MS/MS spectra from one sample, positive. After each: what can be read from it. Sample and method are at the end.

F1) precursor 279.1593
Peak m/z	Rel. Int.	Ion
142.1435	2
149.0238	100	C8H5O3+
166.8435	1
195.9732	1
243.7337	2
258.9102	2
279.1586	6	precursor
Assignment: Likely formula C16H22O4 ([M+H]+, ion C16H23O4+). Likely class: Benzene and substituted derivatives. Eluted at 1091 s.
Ranked candidates for C16H22O4 [M+H]+: Dibutyl phthalate, CCCCOC(=O)c1ccccc1C(=O)OCCCC: 0.30; Octyl hydrogen phthalate, CCCCCCCCOC(=O)c1ccccc1C(=O)O: 0.06; Diisobutyl phthalate, CC(C)COC(=O)c1ccccc1C(=O)OCC(C)C: 0.06; something else: 0.58

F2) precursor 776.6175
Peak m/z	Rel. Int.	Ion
125.0001	3
146.9819	1
184.0739	100	C5H15NO4P+
185.0774	21
186.0783	8
237.0801	16
238.0807	4
239.0765	4
387.2911	6	C25H39O3+
390.2783	2
776.6096	2	precursor
Assignment: PC 35:0, C43H86NO8P, [M+H]+; phosphatidylcholine by its class-specific fragments. Eluted at 1253 s.

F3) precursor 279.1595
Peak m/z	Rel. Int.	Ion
95.9062	2
111.0435	2
115.9688	2
123.0807	2
149.0238	100	C8H5O3+
163.1098	1
207.0651	2
279.1583	9	precursor
Assignment: Likely formula C16H22O4 ([M+H]+, ion C16H23O4+). Likely class: Benzene and substituted derivatives. Eluted at 1131 s.
Ranked candidates for C16H22O4 [M+H]+: Dibutyl phthalate, CCCCOC(=O)c1ccccc1C(=O)OCCCC: 0.30; Diisobutyl phthalate, CC(C)COC(=O)c1ccccc1C(=O)OCC(C)C: 0.07; Octyl hydrogen phthalate, CCCCCCCCOC(=O)c1ccccc1C(=O)O: 0.05; something else: 0.58

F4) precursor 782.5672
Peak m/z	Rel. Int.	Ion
95.0856	2
97.1012	1
109.1014	2
123.1171	1
146.9822	100	C2H5NaO4P+
184.0740	2
239.2375	2
265.2534	3
441.2390	4
467.2548	6	C23H41NaO6P+
478.3308	1
504.3476	1
577.5211	54	C37H69O4+
578.5267	2
599.5031	64
600.5089	2
723.4960	15	C39H73NaO8P+ (loss of C3H9N)
782.5707	5	precursor
Assignment: [M+Na]+ of PC 34:1, C42H82NO8P. Eluted at 1211 s.

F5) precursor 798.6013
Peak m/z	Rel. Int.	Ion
124.9997	3
146.9808	1
155.8342	1
184.0737	100	C5H15NO4P+
185.0773	22
186.0777	7
213.8569	1
360.3328	1
429.3857	1
449.4992	1
557.5068	2
615.5544	3
615.9732	1
681.5128	4
739.4536	1
744.2178	1
772.9327	1
Assignment: The ion is C45H85NO8P+. Likely class: Glycerophospholipids. Eluted at 1152 s.

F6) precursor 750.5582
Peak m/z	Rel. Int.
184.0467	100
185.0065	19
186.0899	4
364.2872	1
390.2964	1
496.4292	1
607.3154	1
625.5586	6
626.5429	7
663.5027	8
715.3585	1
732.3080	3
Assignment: Unknown. Eluted at 1257 s.

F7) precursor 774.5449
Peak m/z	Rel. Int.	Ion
91.0542	8	C7H7+
93.0698	7	C7H9+
95.0856	6	C7H11+
105.0699	6	C8H9+
107.0857	5	C8H11+
117.0704	4	C9H9+
119.0858	6	C9H11+
121.1012	4
131.0860	6	C10H11+
133.1015	6	C10H13+
145.1015	5	C11H13+
159.1172	3
184.0738	100	C5H15NO4P+
185.0773	22
186.0781	9
292.3006	21	C20H38N+
385.2747	84	C25H37O3+
390.2779	23	C20H41NO4P+
Assignment: The ion is C45H77NO7P+. Likely class: Glycerophospholipids. Eluted at 1180 s.

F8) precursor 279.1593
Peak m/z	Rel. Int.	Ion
98.8909	2
117.1052	1
141.1874	2
149.0238	100	C8H5O3+
163.9326	2
207.8828	2
279.1593	5	precursor
Assignment: Likely formula C16H22O4 ([M+H]+, ion C16H23O4+). Likely class: Benzene and substituted derivatives. Eluted at 1262 s.
Ranked candidates for C16H22O4 [M+H]+: Dibutyl phthalate, CCCCOC(=O)c1ccccc1C(=O)OCCCC: 0.30; Octyl hydrogen phthalate, CCCCCCCCOC(=O)c1ccccc1C(=O)O: 0.07; Diisobutyl phthalate, CC(C)COC(=O)c1ccccc1C(=O)OCC(C)C: 0.06; something else: 0.57

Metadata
Species: Homo sapiens
MS platform: LTQ Velos ETD
This injection: material: cerebrospinal fluid; clinical group: reference population, no known metabolic disease; method: LC-MS/MS lipidomics, positive mode
Data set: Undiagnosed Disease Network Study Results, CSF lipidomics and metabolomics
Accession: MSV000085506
